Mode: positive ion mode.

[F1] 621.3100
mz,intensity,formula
147.117,1,
159.081,2,C11H11O+
193.041,2,
205.042,2,
213.164,2,C16H21+
215.144,7,C15H19O+
223.052,13,C11H12O3P+
241.063,2,C11H14O4P+
241.196,3,C18H25+
243.175,3,C17H23O+
271.206,16,C19H27O+
279.115,17,C15H20O3P+
297.125,3,C15H22O4P+
321.030,2,
335.177,21,C19H28O3P+
377.093,2,
397.061,7,C17H19O7P2+
433.155,7,C19H31O7P2+
453.122,24,C21H27O7P2+
509.184,57,C25H35O7P2+
565.247,45,C29H43O7P2+ loss of C4H8
619.326,2,
621.309,100,precursor
Annotation: Ion C33H51O7P2+, likely [M+H]+ of C33H50O7P2; structure open. Class: Benzene and substituted derivatives. RT 283 s.
Structure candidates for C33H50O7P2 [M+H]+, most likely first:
  CC(C)(C)c1ccc(OP2OCC3(CO2)COP(=O)(Oc2ccc(C(C)(C)C)cc2C(C)(C)C)OC3)c(C(C)(C)C)c1 30%
  CC(C)(C)c1ccc(OP2(=O)OCC3(CO2)COP(=O)(c2ccc(C(C)(C)C)cc2C(C)(C)C)OC3)c(C(C)(C)C)c1 (in silico) 4%
  not listed 66%

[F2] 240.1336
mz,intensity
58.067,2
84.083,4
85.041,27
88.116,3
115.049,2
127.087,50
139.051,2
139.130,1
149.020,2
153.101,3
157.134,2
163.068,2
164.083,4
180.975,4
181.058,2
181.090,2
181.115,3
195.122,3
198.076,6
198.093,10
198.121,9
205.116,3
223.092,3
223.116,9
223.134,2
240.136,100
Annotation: Not annotated. RT 296 s.

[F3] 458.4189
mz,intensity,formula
98.097,1,C6H12N+
138.131,1,
156.140,3,
174.149,12,C9H20NO2+
325.311,13,C21H41O2+
440.409,2,C27H54NO3+ loss of H2O
458.421,100,precursor
Annotation: Ion C27H56NO4+, likely [M+H]+ of C27H55NO4; structure open. Class: Fatty Acyls. RT 297 s.
Structure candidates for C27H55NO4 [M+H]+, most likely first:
  CCCCCCCCCCCCCCCCCC(=O)OC(C)CN(CC(C)O)CC(C)O (in silico) 10%
  not listed 90%

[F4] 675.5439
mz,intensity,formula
86.098,3,
125.000,6,C2H6O4P+
184.073,83,C5H15NO4P+
657.532,11,C37H74N2O5P+ loss of H2O
673.386,5,
675.540,100,precursor
Annotation: sphingomyelin; SM 32:1;O2; C37H75N2O6P; [M+H]+. RT 302 s.

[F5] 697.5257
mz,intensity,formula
146.981,1,
514.459,22,C32H61NNaO2+
638.451,38,C34H66NNaO6P+ loss of C3H9N
697.523,100,precursor
Annotation: Lipid SM 32:1;O2 (C37H75N2O6P, [M+Na]+); chains and positions are not fixed. RT 302 s.

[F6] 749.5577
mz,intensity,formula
184.074,2,
566.488,13,
690.483,21,C38H70NNaO6P+ loss of C3H9N
690.560,1,
691.566,5,
749.556,100,precursor
Annotation: Ion C41H79N2NaO6P+, likely [M+Na]+ of C41H79N2O6P; structure open. Class: Sphingolipids. RT 327 s.

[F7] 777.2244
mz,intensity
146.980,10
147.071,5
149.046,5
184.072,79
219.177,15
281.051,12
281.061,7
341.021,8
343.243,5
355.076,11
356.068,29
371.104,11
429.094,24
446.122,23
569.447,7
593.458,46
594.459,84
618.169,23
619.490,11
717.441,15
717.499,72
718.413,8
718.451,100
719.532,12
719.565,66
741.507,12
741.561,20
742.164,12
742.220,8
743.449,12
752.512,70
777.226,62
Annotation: Not annotated. RT 333 s.

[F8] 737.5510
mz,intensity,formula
184.073,1,
554.488,12,
555.505,1,
596.492,1,
678.485,20,C37H70NNaO6P+ loss of C3H9N
735.195,2,
737.554,100,precursor
Annotation: Ion C40H79N2NaO6P+, likely [M+Na]+ of C40H79N2O6P; structure open. RT 337 s.

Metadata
Organism: Homo sapiens
Method: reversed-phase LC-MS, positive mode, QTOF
Treatment: peak exercise
Clinical group: scleroderma with PAH
Material: plasma
Dataset: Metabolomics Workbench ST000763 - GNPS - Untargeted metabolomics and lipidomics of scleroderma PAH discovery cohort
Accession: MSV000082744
